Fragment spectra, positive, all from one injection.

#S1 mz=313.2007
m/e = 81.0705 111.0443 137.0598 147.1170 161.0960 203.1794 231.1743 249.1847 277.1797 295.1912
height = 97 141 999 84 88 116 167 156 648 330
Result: Ion formula C17H29O5+; adduct and structure open. It comes off at 8.8 min.
Peaks: 81.0705 C6H9+ | 111.0443 C6H7O2+ | 137.0598 C8H9O2+ | 147.1170 C11H15+ | 161.0960 C11H13O+ | 203.1794 C15H23+ | 231.1743 C16H23O+ (CH6O4 lost) | 249.1847 C16H25O2+ (CH2O2 + H2O lost) | 277.1797 C17H25O3+ (2 H2O lost) | 295.1912 C17H27O4+ (H2O lost)

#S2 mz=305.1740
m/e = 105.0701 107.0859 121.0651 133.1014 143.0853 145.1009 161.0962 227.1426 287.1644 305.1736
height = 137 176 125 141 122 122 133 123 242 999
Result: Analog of parthenolide (C=C1C(=O)OC2C1CCC(C)=CCCC1(C)OC21); mass difference +56.0262, +C3H4O. (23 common, 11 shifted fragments) Ion C18H25O4+, neutral C18H24O4. Treat the relationship as a lead only. It comes off at 8.6 min.
Peaks: 105.0701 C8H9+ | 107.0859 C8H11+ | 121.0651 C8H9O+ | 133.1014 C10H13+ | 143.0853 C11H11+ | 145.1009 C11H13+ | 161.0962 C11H13O+ | 227.1426 C16H19O+ (C2H6O3 lost) | 287.1644 C18H23O3+ (H2O lost) | 305.1736 C18H25O4+ precursor

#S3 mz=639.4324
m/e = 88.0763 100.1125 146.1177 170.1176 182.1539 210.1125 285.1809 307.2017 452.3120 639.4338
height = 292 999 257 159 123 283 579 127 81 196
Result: Ion C33H59N4O8+, likely [M+H]+ of C33H58N4O8; structure open. It comes off at 8.4 min.
Peaks: 88.0763 C4H10NO+ | 100.1125 C6H14N+ | 146.1177 C7H16NO2+ | 170.1176 C9H16NO2+ | 182.1539 C11H20NO+ | 210.1125 C11H16NO3+ | 285.1809 C14H25N2O4+ | 307.2017 C17H27N2O3+ | 452.3120 C24H42N3O5+ | 639.4338 C33H59N4O8+ precursor

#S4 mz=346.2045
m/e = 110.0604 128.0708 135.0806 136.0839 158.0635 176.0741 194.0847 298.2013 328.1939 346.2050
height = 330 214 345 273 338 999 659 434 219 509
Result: Ion formula probably C17H32NO4S+. It comes off at 8.0 min.
Peaks: 110.0604 C6H8NO+ | 128.0708 C6H10NO2+ | 135.0806 C9H11O+ | 158.0635 C7H12NOS+ | 176.0741 C7H14NO2S+ | 194.0847 C7H16NO3S+ | 298.2013 C16H28NO4+ (CH4S lost) | 328.1939 C17H30NO3S+ (H2O lost) | 346.2050 C17H32NO4S+ precursor

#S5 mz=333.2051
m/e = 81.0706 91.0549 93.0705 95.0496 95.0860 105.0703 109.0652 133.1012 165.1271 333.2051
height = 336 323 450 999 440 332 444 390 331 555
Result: Level 3: related to the [M+H]+ ion of 4-Androsten-11beta-ol-3,17-dione, CC12CC(O)C3C(CCC4=CC(=O)CCC43C)C1CCC2=O, with +CH2O (+30.0106 Da). 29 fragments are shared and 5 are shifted. Likely C20H28O4, observed as [M+H]+. Treat the relationship as a lead only. It comes off at 7.5 min.
Peaks: 81.0706 C6H9+ | 91.0549 C7H7+ | 93.0705 C7H9+ | 95.0496 C6H7O+ | 95.0860 C7H11+ | 105.0703 C8H9+ | 109.0652 C7H9O+ | 133.1012 C10H13+ | 165.1271 C11H17O+ | 333.2051 C20H29O4+ precursor

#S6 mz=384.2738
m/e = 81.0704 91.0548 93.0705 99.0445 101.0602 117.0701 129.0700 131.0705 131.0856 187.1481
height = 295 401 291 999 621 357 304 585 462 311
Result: Ion formula C21H38NO5+; adduct and structure open. It comes off at 9.2 min.
Peaks: 81.0704 C6H9+ | 91.0548 C7H7+ | 93.0705 C7H9+ | 99.0445 C5H7O2+ | 101.0602 C5H9O2+ | 117.0701 C9H9+ | 129.0700 C10H9+ | 131.0705 C6H11O3+ | 131.0856 C10H11+ | 187.1481 C14H19+

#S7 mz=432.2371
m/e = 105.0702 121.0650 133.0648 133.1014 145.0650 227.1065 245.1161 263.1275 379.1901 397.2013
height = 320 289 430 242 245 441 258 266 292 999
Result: Ion C24H34NO6+, likely [M+NH4]+ of C24H30O6; structure open. It comes off at 8.6 min.
Peaks: 105.0702 C8H9+ | 121.0650 C8H9O+ | 133.0648 C9H9O+ | 133.1014 C10H13+ | 145.0650 C10H9O+ | 227.1065 C15H15O2+ | 263.1275 C15H19O4+ | 379.1901 C24H27O4+ (2 H2O + NH3 lost) | 397.2013 C24H29O5+ (H2O + NH3 lost)

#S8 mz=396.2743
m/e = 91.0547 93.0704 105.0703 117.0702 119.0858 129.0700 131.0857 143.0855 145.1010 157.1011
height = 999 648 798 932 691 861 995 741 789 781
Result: Ion formula C22H38NO5+; adduct and structure open. It comes off at 8.3 min.
Peaks: 91.0547 C7H7+ | 93.0704 C7H9+ | 105.0703 C8H9+ | 117.0702 C9H9+ | 119.0858 C9H11+ | 129.0700 C10H9+ | 131.0857 C10H11+ | 143.0855 C11H11+ | 145.1010 C11H13+ | 157.1011 C12H13+

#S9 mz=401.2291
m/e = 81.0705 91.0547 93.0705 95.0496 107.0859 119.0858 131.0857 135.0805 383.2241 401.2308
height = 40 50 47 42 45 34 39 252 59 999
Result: Ion C22H34NaO5+, likely [M+Na]+ of C22H34O5; structure open. It comes off at 8.6 min.
Peaks: 81.0705 C6H9+ | 91.0547 C7H7+ | 93.0705 C7H9+ | 95.0496 C6H7O+ | 107.0859 C8H11+ | 119.0858 C9H11+ | 131.0857 C10H11+ | 135.0805 C9H11O+ | 401.2308 C22H34NaO5+ precursor

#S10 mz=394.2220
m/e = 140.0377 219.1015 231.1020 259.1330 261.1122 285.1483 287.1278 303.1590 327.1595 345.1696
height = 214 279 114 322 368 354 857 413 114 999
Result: Ion C21H32NO6+, likely [M+NH4]+ of C21H28O6; structure open. It comes off at 8.3 min.
Peaks: 219.1015 C13H15O3+ | 231.1020 C14H15O3+ | 259.1330 C16H19O3+ | 261.1122 C15H17O4+ | 285.1483 C18H21O3+ | 303.1590 C18H23O4+ (C3H9NO2 lost) | 327.1595 C20H23O4+ (CH9NO2 lost) | 345.1696 C20H25O5+ (CH7NO lost)

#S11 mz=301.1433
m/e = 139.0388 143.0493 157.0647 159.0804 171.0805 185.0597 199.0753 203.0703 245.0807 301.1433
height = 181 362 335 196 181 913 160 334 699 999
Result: Ion formula C18H21O4+; adduct and structure open. It comes off at 8.7 min.
Peaks: 139.0388 C7H7O3+ | 143.0493 C10H7O+ | 157.0647 C11H9O+ | 159.0804 C11H11O+ | 171.0805 C12H11O+ | 185.0597 C12H9O2+ | 199.0753 C13H11O2+ | 203.0703 C12H11O3+ (C6H10O lost) | 245.0807 C14H13O4+ (C4H8 lost) | 301.1433 C18H21O4+ precursor

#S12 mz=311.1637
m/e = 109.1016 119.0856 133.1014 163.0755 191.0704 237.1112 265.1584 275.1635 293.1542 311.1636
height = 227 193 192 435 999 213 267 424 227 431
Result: Ion formula C20H23O3+; adduct and structure open. It comes off at 9.0 min.
Peaks: 109.1016 C8H13+ | 119.0856 C9H11+ | 133.1014 C10H13+ | 163.0755 C10H11O2+ | 191.0704 C11H11O3+ | 265.1584 C19H21O+ (CH2O2 lost) | 293.1542 C20H21O2+ (H2O lost) | 311.1636 C20H23O3+ precursor
Chance of each structure for C20H24O4 [M+H-H2O]+: Crocetin, CC(C=CC=C(C)C(=O)O)=CC=CC=C(C)C=CC=C(C)C(=O)O, p=17% | other, p=83%

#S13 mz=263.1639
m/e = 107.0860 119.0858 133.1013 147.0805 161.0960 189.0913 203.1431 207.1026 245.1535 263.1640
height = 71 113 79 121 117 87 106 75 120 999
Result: Ion formula C16H23O3+; adduct and structure open. It comes off at 8.1 min.
Peaks: 107.0860 C8H11+ | 119.0858 C9H11+ | 133.1013 C10H13+ | 147.0805 C10H11O+ | 161.0960 C11H13O+ | 189.0913 C12H13O2+ (C4H10O lost) | 203.1431 C14H19O+ (C2H4O2 lost) | 207.1026 C12H15O3+ (C4H8 lost) | 245.1535 C16H21O2+ (H2O lost) | 263.1640 C16H23O3+ precursor

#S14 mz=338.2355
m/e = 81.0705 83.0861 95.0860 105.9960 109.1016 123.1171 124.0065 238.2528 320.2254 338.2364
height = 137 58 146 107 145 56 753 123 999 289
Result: Ion C16H36NO4S+, likely [M+H]+ of C16H35NO4S; structure open. It comes off at 9.4 min.
Peaks: 81.0705 C6H9+ | 83.0861 C6H11+ | 95.0860 C7H11+ | 105.9960 C2H4NO2S+ | 109.1016 C8H13+ | 123.1171 C9H15+ | 124.0065 C2H6NO3S+ | 238.2528 C16H32N+ (H4O4S lost) | 320.2254 C16H34NO3S+ (H2O lost) | 338.2364 C16H36NO4S+ precursor
Chance of each structure for C16H35NO4S [M+H]+: CCCCCCCCCCCCCC(O)C(N)CS(=O)(=O)O (in silico), p=14% | CCCCCCCCCCCCC(O)CC(N)CS(=O)(=O)O (in silico), p=4% | other, p=82%

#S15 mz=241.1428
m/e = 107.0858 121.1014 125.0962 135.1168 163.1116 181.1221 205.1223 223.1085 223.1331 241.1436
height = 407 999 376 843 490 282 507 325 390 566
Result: Ion C13H21O4+, likely [M+H]+ of C13H20O4; structure open. It comes off at 8.2 min.
Peaks: 107.0858 C8H11+ | 121.1014 C9H13+ | 125.0962 C8H13O+ | 135.1168 C10H15+ | 163.1116 C11H15O+ (C2H6O3 lost) | 181.1221 C11H17O2+ (C2H4O2 lost) | 205.1223 C13H17O2+ (2 H2O lost) | 223.1331 C13H19O3+ (H2O lost) | 241.1436 C13H21O4+ precursor

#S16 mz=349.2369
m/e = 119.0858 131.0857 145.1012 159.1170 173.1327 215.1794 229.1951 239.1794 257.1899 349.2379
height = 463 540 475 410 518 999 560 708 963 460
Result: Ion formula C21H33O4+; adduct and structure open. It comes off at 9.2 min.
Peaks: 119.0858 C9H11+ | 131.0857 C10H11+ | 145.1012 C11H13+ | 159.1170 C12H15+ | 173.1327 C13H17+ | 215.1794 C16H23+ | 229.1951 C17H25+ | 239.1794 C18H23+ | 257.1899 C18H25O+ (C3H8O3 lost) | 349.2379 C21H33O4+ precursor

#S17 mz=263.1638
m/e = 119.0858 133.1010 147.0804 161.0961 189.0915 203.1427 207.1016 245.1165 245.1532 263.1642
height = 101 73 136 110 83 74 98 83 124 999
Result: Ion formula C16H23O3+; adduct and structure open. It comes off at 7.5 min.
Peaks: 119.0858 C9H11+ | 133.1010 C10H13+ | 147.0804 C10H11O+ | 161.0961 C11H13O+ | 189.0915 C12H13O2+ (C4H10O lost) | 203.1427 C14H19O+ (C2H4O2 lost) | 207.1016 C12H15O3+ (C4H8 lost) | 245.1532 C16H21O2+ (H2O lost) | 263.1642 C16H23O3+ precursor

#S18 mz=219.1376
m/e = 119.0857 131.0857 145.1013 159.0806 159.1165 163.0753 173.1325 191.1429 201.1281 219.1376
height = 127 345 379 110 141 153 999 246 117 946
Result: Ion formula C14H19O2+; adduct and structure open. It comes off at 7.8 min.
Peaks: 119.0857 C9H11+ | 131.0857 C10H11+ (C4H8O2 lost) | 145.1013 C11H13+ (C3H6O2 lost) | 159.0806 C11H11O+ (C3H8O lost) | 159.1165 C12H15+ (C2H4O2 lost) | 163.0753 C10H11O2+ (C4H8 lost) | 173.1325 C13H17+ (CH2O2 lost) | 191.1429 C13H19O+ (CO lost) | 201.1281 C14H17O+ (H2O lost) | 219.1376 C14H19O2+ precursor

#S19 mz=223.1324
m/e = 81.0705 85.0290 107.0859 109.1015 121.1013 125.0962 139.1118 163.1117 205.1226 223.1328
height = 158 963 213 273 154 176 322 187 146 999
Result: Ion formula C13H19O3+; adduct and structure open. It comes off at 8.0 min.
Peaks: 81.0705 C6H9+ | 85.0290 C4H5O2+ | 107.0859 C8H11+ | 109.1015 C8H13+ | 121.1013 C9H13+ | 125.0962 C8H13O+ (C5H6O2 lost) | 139.1118 C9H15O+ (C4H4O2 lost) | 163.1117 C11H15O+ (C2H4O2 lost) | 205.1226 C13H17O2+ (H2O lost) | 223.1328 C13H19O3+ precursor

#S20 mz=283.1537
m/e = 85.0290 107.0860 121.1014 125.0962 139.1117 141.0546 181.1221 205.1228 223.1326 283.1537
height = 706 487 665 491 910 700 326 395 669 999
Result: Ion C15H23O5+, likely [M+H]+ of C15H22O5; structure open. It comes off at 7.6 min.
Peaks: 85.0290 C4H5O2+ | 107.0860 C8H11+ | 121.1014 C9H13+ | 125.0962 C8H13O+ | 139.1117 C9H15O+ | 141.0546 C7H9O3+ | 181.1221 C11H17O2+ | 205.1228 C13H17O2+ (C2H6O3 lost) | 223.1326 C13H19O3+ (C2H4O2 lost) | 283.1537 C15H23O5+ precursor
Chance of each structure for C15H22O5 [M+H]+: COC(=O)C=CC(=O)C1(C)CC(OC(C)=O)CC1(C)C, p=4% | CC(=O)OC1CC(=O)C(=O)C(C)=CC(C)(C)C(C)(O)C1, p=4% | COC(=O)C=CC12OC1(C)CC(OC(C)=O)CC2(C)C, p=4% | CC(=O)OC1CC(C)(C)C2(OC(C)=CC2=O)C(C)(O)C1 (in silico), p=3% | CC(=O)OC1CCC(C)(C)C23C=CC(C)(OO2)OC13C, p=3% | other, p=82%

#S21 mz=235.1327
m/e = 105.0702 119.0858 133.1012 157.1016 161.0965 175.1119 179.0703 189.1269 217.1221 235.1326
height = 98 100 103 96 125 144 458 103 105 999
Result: Ion formula C14H19O3+; adduct and structure open. It comes off at 8.3 min.
Peaks: 105.0702 C8H9+ | 119.0858 C9H11+ | 133.1012 C10H13+ | 157.1016 C12H13+ (C2H6O3 lost) | 161.0965 C11H13O+ (C3H6O2 lost) | 175.1119 C12H15O+ (C2H4O2 lost) | 179.0703 C10H11O3+ (C4H8 lost) | 189.1269 C13H17O+ (CH2O2 lost) | 217.1221 C14H17O2+ (H2O lost) | 235.1326 C14H19O3+ precursor

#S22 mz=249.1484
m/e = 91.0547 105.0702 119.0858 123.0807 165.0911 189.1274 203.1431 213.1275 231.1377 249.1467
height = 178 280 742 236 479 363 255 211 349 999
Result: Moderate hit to parthenolide, C=C1C(=O)OC2C1CCC(C)=CCCC1(C)OC21; C15H20O3 as [M+H]+. The formula is firmer than the structure. The spectrum does not separate it from Damsin (C=C1C(=O)OC2C1CCC(C)C1CCC(=O)C12C). It comes off at 8.4 min.
Peaks: 91.0547 C7H7+ | 105.0702 C8H9+ | 119.0858 C9H11+ | 123.0807 C8H11O+ | 189.1274 C13H17O+ (C2H4O2 lost) | 203.1431 C14H19O+ (CH2O2 lost) | 213.1275 C15H17O+ (2 H2O lost) | 231.1377 C15H19O2+ (H2O lost) | 249.1467 C15H21O3+ precursor

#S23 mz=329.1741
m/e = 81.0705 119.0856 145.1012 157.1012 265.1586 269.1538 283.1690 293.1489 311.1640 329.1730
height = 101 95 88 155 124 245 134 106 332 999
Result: Unassigned. It comes off at 8.3 min.

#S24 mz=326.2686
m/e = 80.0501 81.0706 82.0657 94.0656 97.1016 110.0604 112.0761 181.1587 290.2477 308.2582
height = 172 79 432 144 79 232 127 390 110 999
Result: Ion formula C19H36NO3+; adduct and structure open. It comes off at 8.9 min.
Peaks: 80.0501 C5H6N+ | 81.0706 C6H9+ | 82.0657 C5H8N+ | 94.0656 C6H8N+ | 97.1016 C7H13+ | 110.0604 C6H8NO+ | 112.0761 C6H10NO+ | 181.1587 C12H21O+ | 290.2477 C19H32NO+ (2 H2O lost) | 308.2582 C19H34NO2+ (H2O lost)

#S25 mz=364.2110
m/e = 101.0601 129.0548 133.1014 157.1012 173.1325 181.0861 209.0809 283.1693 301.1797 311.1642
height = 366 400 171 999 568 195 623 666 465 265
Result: Ion formula C20H30NO5+; adduct and structure open. It comes off at 9.1 min.
Peaks: 101.0601 C5H9O2+ | 129.0548 C6H9O3+ | 133.1014 C10H13+ | 157.1012 C12H13+ | 173.1325 C13H17+ | 181.0861 C10H13O3+ | 209.0809 C11H13O4+ | 283.1693 C19H23O2+ (CH7NO3 lost) | 301.1797 C19H25O3+ (CH5NO2 lost) | 311.1642 C20H23O3+ (2 H2O + NH3 lost)

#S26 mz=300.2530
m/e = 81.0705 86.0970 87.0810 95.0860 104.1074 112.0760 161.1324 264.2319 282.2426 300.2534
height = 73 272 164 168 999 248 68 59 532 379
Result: Ion C17H34NO3+, likely [M+H]+ of C17H33NO3; structure open. It comes off at 8.3 min.
Peaks: 81.0705 C6H9+ | 86.0970 C5H12N+ | 87.0810 C5H11O+ | 95.0860 C7H11+ | 104.1074 C5H14NO+ | 112.0760 C6H10NO+ | 161.1324 C12H17+ | 264.2319 C17H30NO+ (2 H2O lost) | 282.2426 C17H32NO2+ (H2O lost) | 300.2534 C17H34NO3+ precursor

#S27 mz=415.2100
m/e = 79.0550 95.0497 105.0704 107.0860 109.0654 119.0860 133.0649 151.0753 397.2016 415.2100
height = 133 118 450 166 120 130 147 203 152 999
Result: Best formula C24H30O6 as [M+H]+; not identified further. It comes off at 8.4 min.
Peaks: 79.0550 C6H7+ | 95.0497 C6H7O+ | 105.0704 C8H9+ | 107.0860 C8H11+ | 109.0654 C7H9O+ | 119.0860 C9H11+ | 133.0649 C9H9O+ | 151.0753 C9H11O2+ | 397.2016 C24H29O5+ (H2O lost) | 415.2100 C24H31O6+ precursor

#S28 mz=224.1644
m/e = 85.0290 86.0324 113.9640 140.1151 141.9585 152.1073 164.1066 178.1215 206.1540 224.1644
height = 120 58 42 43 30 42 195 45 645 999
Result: Ion formula C13H22NO2+; adduct and structure open. It comes off at 7.9 min.
Peaks: 85.0290 C4H5O2+ | 152.1073 C9H14NO+ (C4H8O lost) | 164.1066 C10H14NO+ (C3H8O lost) | 206.1540 C13H20NO+ (H2O lost) | 224.1644 C13H22NO2+ precursor

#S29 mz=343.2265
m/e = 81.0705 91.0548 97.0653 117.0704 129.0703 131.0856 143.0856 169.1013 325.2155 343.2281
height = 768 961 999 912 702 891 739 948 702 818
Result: Ion formula C22H31O3+; adduct and structure open. It comes off at 8.4 min.
Peaks: 81.0705 C6H9+ | 91.0548 C7H7+ | 97.0653 C6H9O+ | 117.0704 C9H9+ | 129.0703 C10H9+ | 131.0856 C10H11+ | 143.0856 C11H11+ | 169.1013 C13H13+ | 325.2155 C22H29O2+ (H2O lost) | 343.2281 C22H31O3+ precursor

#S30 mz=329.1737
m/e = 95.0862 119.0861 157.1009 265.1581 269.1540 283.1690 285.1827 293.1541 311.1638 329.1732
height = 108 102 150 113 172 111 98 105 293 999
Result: Ion formula C20H25O4+; adduct and structure open. It comes off at 8.2 min.
Peaks: 95.0862 C7H11+ | 119.0861 C9H11+ | 157.1009 C12H13+ | 265.1581 C19H21O+ (CH2O2 + H2O lost) | 269.1540 C18H21O2+ (C2H4O2 lost) | 283.1690 C19H23O2+ (CH2O2 lost) | 293.1541 C20H21O2+ (2 H2O lost) | 311.1638 C20H23O3+ (H2O lost) | 329.1732 C20H25O4+ precursor

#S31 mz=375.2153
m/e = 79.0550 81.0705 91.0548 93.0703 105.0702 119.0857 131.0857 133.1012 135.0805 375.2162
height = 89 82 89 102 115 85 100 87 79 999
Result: Ion formula C22H31O5+; adduct and structure open. It comes off at 8.4 min.
Peaks: 79.0550 C6H7+ | 81.0705 C6H9+ | 91.0548 C7H7+ | 93.0703 C7H9+ | 105.0702 C8H9+ | 119.0857 C9H11+ | 131.0857 C10H11+ | 133.1012 C10H13+ | 135.0805 C9H11O+ | 375.2162 C22H31O5+ precursor

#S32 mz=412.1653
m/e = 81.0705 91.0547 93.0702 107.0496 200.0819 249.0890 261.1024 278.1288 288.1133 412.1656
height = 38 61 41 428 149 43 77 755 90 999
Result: Level 3: C25H21N3O3 | [M+H]+ | Coelenteramide or isomer | O=C(Cc1ccc(O)cc1)Nc1ncc(-c2ccc(O)cc2)nc1Cc1ccccc1. It comes off at 7.9 min.
Peaks: 91.0547 C7H7+ | 107.0496 C7H7O+ | 200.0819 C11H10N3O+ | 261.1024 C17H13N2O+ | 278.1288 C17H16N3O+ | 288.1133 C18H14N3O+ | 412.1656 C25H22N3O3+ precursor

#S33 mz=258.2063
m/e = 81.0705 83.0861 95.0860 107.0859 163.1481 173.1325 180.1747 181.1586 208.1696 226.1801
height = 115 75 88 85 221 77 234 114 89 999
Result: Ion formula C14H28NO3+; adduct and structure open. It comes off at 9.0 min.
Peaks: 81.0705 C6H9+ | 83.0861 C6H11+ | 95.0860 C7H11+ | 107.0859 C8H11+ | 163.1481 C12H19+ (C2H9NO3 lost) | 173.1325 C13H17+ (CH11NO3 lost) | 180.1747 C12H22N+ (C2H6O3 lost) | 181.1586 C12H21O+ (C2H7NO2 lost) | 208.1696 C13H22NO+ (CH6O2 lost) | 226.1801 C13H24NO2+ (CH4O lost)

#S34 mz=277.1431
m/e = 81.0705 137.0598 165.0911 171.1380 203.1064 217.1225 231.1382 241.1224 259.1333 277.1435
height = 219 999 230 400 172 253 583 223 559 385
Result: Ion formula C16H21O4+; adduct and structure open. It comes off at 8.9 min.
Peaks: 81.0705 C6H9+ | 137.0598 C8H9O2+ | 165.0911 C10H13O2+ | 203.1064 C13H15O2+ (C3H6O2 lost) | 217.1225 C14H17O2+ (C2H4O2 lost) | 231.1382 C15H19O2+ (CH2O2 lost) | 241.1224 C16H17O2+ (2 H2O lost) | 259.1333 C16H19O3+ (H2O lost) | 277.1435 C16H21O4+ precursor

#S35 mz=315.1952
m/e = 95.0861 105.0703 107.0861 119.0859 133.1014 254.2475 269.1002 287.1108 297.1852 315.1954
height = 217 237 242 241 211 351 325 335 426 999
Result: Ion formula C20H27O3+; adduct and structure open. It comes off at 9.5 min.
Peaks: 95.0861 C7H11+ | 105.0703 C8H9+ | 107.0861 C8H11+ | 119.0859 C9H11+ | 133.1014 C10H13+ | 297.1852 C20H25O2+ (H2O lost) | 315.1954 C20H27O3+ precursor

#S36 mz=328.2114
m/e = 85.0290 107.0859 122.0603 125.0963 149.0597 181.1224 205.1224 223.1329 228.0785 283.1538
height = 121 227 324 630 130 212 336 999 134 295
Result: Ion formula C17H30NO5+; adduct and structure open. It comes off at 7.8 min.
Peaks: 85.0290 C4H5O2+ | 107.0859 C8H11+ | 125.0963 C8H13O+ | 149.0597 C9H9O2+ | 181.1224 C11H17O2+ | 223.1329 C13H19O3+ | 283.1538 C15H23O5+ (C2H7N lost)

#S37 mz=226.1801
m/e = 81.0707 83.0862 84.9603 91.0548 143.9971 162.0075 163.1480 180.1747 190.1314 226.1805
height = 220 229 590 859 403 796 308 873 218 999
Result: Ion formula C13H24NO2+; adduct and structure open. It comes off at 9.0 min.
Peaks: 81.0707 C6H9+ | 83.0862 C6H11+ | 91.0548 C7H7+ | 163.1480 C12H19+ (CH5NO2 lost) | 180.1747 C12H22N+ (CH2O2 lost) | 226.1805 C13H24NO2+ precursor
Chance of each structure: 13-amino-13-oxotridecanoic acid, NC(=O)CCCCCCCCCCCC(=O)O as [M+H-H2O]+ (in silico), p=7% | 12-cyanododecanoic acid, N#CCCCCCCCCCCCC(=O)O as [M+H]+, p=4% | other, p=89%

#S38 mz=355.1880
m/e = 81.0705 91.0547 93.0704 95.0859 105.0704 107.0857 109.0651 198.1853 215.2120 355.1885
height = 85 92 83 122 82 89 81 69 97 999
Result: Ion C20H28NaO4+, likely [M+Na]+ of C20H28O4; structure open. It comes off at 8.6 min.
Peaks: 81.0705 C6H9+ | 91.0547 C7H7+ | 93.0704 C7H9+ | 95.0859 C7H11+ | 105.0704 C8H9+ | 107.0857 C8H11+ | 109.0651 C7H9O+ | 355.1885 C20H28NaO4+ precursor

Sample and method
Source given for the study: environmental samples
Mass spectrometer: Q Exactive
Method: IODA acquisition, positive mode
Material: seawater dissolved organic matter
Dataset: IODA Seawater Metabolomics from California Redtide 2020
